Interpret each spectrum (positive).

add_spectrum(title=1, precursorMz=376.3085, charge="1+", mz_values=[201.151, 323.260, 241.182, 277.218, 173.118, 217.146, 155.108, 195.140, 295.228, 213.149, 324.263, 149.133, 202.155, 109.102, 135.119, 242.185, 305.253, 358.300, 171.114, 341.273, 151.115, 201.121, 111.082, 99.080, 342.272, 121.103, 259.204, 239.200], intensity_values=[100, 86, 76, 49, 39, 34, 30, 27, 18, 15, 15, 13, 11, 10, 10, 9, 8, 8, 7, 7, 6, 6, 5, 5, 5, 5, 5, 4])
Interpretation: Ion C20H42NO5+, likely [M+NH4]+ of C20H38O5; structure open. Eluted at 6.3 min.

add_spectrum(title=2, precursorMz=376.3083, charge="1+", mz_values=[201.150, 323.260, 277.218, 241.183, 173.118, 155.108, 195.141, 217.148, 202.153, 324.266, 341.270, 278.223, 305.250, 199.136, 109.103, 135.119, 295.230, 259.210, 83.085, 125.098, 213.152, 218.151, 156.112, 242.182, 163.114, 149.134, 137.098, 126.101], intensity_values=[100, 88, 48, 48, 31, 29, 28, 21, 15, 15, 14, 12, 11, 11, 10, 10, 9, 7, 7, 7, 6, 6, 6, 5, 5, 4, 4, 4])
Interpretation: Ion C20H42NO5+, likely [M+NH4]+ of C20H38O5; structure open. Eluted at 6.3 min.

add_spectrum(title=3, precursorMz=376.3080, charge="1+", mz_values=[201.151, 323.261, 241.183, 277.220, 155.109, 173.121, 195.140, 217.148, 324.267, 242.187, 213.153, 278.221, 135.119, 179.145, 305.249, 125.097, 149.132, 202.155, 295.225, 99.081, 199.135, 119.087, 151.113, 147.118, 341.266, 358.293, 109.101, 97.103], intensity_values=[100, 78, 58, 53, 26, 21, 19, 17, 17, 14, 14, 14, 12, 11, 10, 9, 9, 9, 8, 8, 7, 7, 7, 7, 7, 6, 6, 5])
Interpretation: The ion is C20H42NO5+. Eluted at 6.3 min.

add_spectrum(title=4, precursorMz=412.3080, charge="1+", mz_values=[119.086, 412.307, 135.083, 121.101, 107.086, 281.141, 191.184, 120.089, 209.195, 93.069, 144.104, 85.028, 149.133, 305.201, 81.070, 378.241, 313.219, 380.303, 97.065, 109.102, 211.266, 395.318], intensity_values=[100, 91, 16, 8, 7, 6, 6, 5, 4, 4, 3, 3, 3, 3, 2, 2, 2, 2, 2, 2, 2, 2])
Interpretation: The ion is C23H42NO5+. Eluted at 6.5 min.

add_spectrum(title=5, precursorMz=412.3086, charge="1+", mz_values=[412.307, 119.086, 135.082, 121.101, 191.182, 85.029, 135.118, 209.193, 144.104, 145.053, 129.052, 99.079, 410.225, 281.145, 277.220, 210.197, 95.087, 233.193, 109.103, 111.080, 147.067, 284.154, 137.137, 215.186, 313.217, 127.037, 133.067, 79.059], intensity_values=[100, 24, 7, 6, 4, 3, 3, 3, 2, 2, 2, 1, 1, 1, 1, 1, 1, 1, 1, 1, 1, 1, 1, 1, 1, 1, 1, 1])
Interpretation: The ion is C23H42NO5+. Eluted at 6.5 min.

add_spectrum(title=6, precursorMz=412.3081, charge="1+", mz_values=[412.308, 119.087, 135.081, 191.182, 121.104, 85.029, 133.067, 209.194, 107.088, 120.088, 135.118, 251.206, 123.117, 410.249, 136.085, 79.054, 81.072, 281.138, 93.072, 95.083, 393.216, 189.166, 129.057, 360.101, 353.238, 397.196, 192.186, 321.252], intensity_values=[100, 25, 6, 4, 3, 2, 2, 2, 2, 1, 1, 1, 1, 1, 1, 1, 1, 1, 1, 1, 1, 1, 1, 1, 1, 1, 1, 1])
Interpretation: The ion is C23H42NO5+. Eluted at 6.5 min.

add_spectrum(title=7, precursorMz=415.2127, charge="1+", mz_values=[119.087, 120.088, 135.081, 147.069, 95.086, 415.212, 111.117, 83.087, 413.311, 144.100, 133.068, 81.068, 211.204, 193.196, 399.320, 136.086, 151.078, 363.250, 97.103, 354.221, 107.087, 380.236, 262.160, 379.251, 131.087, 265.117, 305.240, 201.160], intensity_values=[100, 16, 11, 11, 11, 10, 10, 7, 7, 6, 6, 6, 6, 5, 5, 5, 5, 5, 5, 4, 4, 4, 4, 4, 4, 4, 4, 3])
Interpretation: The ion is C24H31O6+. Eluted at 6.8 min.
Candidates for C24H30O6 [M+H]+, with the chance of each: 14% Dimethyldibenzylidene sorbitol, Cc1ccc(C2OC3COC(c4ccc(C)c(C)c4)OC3C(C(O)CO)O2)cc1C | 10% CCc1ccc(C2OC3COC(c4ccc(CC)cc4)OC3C(C(O)CO)O2)cc1 | 9% Austinoneol, C=C1C2(C)CC3=C(C)C4(C=CC(=O)OC4(C)C)CCC3(C)C1(C(=O)OC)C(=O)C2O | 67% none of these

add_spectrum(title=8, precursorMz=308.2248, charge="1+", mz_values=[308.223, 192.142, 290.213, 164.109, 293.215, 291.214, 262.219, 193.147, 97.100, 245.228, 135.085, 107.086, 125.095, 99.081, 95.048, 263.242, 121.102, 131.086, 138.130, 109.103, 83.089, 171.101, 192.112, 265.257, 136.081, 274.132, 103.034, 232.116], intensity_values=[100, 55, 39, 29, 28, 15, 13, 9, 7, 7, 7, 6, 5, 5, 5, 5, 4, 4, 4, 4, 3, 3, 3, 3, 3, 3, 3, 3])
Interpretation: Ion C18H30NO3+, likely [M+H]+ of C18H29NO3; structure open. Eluted at 7.2 min.
Candidates for C18H29NO3 [M+H]+, with the chance of each: 15% CCCCCc1ccc(C(=O)CCCCCCCC(=O)O)[nH]1 (in silico) | 85% none of these

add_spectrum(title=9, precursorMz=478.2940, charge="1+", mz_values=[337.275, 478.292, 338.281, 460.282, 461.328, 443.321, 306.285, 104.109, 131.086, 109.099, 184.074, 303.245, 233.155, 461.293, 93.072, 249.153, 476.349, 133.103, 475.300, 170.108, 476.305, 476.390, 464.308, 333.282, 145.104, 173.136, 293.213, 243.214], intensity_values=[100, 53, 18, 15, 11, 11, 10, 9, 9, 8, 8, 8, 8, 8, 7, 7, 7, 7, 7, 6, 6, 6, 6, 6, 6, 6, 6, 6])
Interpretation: The ion is C23H45NO7P+. Likely class: Glycerophospholipids. Eluted at 7.2 min.

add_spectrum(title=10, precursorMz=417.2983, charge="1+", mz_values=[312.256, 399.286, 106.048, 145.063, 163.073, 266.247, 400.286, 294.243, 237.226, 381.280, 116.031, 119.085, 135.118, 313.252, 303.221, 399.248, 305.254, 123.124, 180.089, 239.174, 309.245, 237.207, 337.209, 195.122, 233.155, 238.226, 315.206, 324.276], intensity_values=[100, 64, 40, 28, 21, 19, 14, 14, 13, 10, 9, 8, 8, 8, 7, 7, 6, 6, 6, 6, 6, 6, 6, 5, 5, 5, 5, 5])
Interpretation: Ion C21H41N2O6+, likely [M+H]+ of C21H40N2O6; structure open. Likely class: Carboxylic acids and derivatives. Eluted at 7.2 min.
Candidates for C21H40N2O6 [M+H]+, with the chance of each: 20% CCCCCCCCCCCCCC(O)CC(=O)NCC(=O)NC(CO)C(=O)O (in silico) | 4% CC(C)CCCCCCCCCCC(O)CC(=O)NCC(=O)NC(CO)C(=O)O (in silico) | 76% none of these

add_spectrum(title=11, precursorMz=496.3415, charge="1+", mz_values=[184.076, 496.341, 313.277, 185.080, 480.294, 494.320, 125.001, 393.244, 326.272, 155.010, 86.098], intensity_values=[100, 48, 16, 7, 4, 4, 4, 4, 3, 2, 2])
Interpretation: The ion is C24H51NO7P+. Likely class: Glycerophospholipids. Eluted at 7.4 min.

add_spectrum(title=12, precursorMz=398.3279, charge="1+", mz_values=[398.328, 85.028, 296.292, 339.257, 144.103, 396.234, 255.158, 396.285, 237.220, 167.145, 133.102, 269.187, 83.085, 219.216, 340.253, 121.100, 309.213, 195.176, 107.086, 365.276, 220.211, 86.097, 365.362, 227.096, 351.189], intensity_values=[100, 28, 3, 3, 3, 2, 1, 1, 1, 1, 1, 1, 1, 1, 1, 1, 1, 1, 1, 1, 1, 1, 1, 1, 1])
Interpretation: The ion is C23H44NO4+. Likely class: Fatty Acyls. Eluted at 7.5 min.

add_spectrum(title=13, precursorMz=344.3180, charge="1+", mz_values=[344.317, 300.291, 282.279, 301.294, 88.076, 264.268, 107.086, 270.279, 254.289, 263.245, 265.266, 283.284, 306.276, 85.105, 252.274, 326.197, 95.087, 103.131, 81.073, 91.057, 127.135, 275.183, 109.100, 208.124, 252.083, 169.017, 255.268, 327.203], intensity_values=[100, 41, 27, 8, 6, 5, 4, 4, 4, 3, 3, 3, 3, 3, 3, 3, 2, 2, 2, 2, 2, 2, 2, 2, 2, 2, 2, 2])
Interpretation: The ion is C20H42NO3+. Eluted at 7.5 min.
Candidates for C20H41NO3 [M+H]+, with the chance of each: 10% 4-(hydroxymethyl)-2-methyl-6-tetradecyl-1,3-oxazinan-5-ol, CCCCCCCCCCCCCCC1OC(C)NC(CO)C1O | 90% none of these

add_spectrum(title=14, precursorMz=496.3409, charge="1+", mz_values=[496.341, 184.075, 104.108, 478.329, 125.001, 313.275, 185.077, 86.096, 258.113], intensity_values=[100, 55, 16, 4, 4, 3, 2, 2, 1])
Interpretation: The ion is C24H51NO7P+. Likely class: Glycerophospholipids. Eluted at 7.5 min.

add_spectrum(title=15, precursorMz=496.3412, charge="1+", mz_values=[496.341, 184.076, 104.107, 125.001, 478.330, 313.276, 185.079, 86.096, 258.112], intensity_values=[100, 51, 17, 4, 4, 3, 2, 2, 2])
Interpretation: The ion is C24H51NO7P+. Likely class: Glycerophospholipids. Eluted at 7.5 min.

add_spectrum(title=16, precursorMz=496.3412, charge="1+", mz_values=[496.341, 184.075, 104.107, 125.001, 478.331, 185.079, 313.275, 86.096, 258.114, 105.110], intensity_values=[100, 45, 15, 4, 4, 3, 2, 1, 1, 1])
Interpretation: The ion is C24H51NO7P+. Likely class: Glycerophospholipids. Eluted at 7.5 min.

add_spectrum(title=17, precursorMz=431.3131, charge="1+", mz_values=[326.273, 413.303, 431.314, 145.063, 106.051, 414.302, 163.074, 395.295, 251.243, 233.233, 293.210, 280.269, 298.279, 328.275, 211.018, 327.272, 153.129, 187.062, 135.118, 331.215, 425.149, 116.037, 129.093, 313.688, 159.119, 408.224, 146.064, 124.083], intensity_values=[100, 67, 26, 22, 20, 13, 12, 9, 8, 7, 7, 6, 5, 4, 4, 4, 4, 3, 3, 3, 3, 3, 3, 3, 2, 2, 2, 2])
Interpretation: Ion C22H43N2O6+, likely [M+H]+ of C22H42N2O6; structure open. Likely class: Carboxylic acids and derivatives. Eluted at 7.6 min.
Candidates for C22H42N2O6 [M+H]+, with the chance of each: 46% N-3-hydroxy-13-methyl-hexadecanoyl glycyl-serine, CC(C)CCCCCCCCCCCC(O)CC(=O)NCC(=O)NC(CO)C(=O)O | 4% CCCCCCCCCCCCCCC(O)CC(=O)NCC(=O)NC(CO)C(=O)O (in silico) | 50% none of these

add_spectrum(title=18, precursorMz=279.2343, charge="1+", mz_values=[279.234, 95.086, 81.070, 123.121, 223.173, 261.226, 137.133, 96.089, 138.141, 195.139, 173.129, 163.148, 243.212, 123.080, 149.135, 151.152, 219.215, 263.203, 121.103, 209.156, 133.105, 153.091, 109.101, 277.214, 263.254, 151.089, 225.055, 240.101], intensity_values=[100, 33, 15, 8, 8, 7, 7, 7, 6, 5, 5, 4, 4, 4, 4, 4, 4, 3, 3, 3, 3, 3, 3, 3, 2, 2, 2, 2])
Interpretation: The ion is C18H31O2+. Eluted at 7.6 min.

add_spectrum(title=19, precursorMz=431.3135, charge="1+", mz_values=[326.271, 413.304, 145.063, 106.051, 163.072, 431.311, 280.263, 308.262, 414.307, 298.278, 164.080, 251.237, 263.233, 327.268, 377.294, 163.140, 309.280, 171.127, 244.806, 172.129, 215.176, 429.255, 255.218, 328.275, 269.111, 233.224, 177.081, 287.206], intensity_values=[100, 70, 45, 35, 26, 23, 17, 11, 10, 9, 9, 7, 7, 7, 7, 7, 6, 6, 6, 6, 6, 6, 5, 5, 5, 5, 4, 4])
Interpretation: Ion C22H43N2O6+, likely [M+H]+ of C22H42N2O6; structure open. Likely class: Carboxylic acids and derivatives. Eluted at 7.6 min.
Candidates for C22H42N2O6 [M+H]+, with the chance of each: 46% N-3-hydroxy-13-methyl-hexadecanoyl glycyl-serine, CC(C)CCCCCCCCCCCC(O)CC(=O)NCC(=O)NC(CO)C(=O)O | 4% CCCCCCCCCCCCCCC(O)CC(=O)NCC(=O)NC(CO)C(=O)O (in silico) | 50% none of these

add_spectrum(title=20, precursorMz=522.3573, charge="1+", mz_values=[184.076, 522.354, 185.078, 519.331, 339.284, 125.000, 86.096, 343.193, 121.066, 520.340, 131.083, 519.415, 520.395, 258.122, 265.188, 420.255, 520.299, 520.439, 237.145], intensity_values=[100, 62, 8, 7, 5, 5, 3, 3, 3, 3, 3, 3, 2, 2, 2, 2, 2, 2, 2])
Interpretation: The ion is C26H53NO7P+. Likely class: Glycerophospholipids. Eluted at 7.6 min.

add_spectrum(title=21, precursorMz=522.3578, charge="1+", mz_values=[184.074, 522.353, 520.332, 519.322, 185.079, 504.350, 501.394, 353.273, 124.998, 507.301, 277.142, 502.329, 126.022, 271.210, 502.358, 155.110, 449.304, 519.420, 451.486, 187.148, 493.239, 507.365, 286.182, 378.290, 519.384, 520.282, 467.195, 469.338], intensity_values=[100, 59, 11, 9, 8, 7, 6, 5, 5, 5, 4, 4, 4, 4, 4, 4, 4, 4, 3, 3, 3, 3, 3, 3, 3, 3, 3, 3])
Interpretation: The ion is C26H53NO7P+. Likely class: Glycerophospholipids. Eluted at 7.7 min.

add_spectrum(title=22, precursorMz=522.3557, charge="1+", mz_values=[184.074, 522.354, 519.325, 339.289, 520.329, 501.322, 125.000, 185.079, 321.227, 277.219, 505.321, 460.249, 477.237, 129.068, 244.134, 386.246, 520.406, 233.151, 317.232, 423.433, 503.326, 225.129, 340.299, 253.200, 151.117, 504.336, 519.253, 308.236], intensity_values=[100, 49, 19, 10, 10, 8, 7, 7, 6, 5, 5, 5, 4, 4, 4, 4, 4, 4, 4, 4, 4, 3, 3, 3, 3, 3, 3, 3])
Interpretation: The ion is C26H53NO7P+. Likely class: Glycerophospholipids. Eluted at 7.7 min.

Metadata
Species: Mus musculus
Instrument: maXis
Study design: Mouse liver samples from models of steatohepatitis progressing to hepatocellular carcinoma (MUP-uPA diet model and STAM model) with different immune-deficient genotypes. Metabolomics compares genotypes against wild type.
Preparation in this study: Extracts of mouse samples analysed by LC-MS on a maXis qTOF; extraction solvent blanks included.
Genotype: Cd8a knockout
Model: MUP-uPA
Project: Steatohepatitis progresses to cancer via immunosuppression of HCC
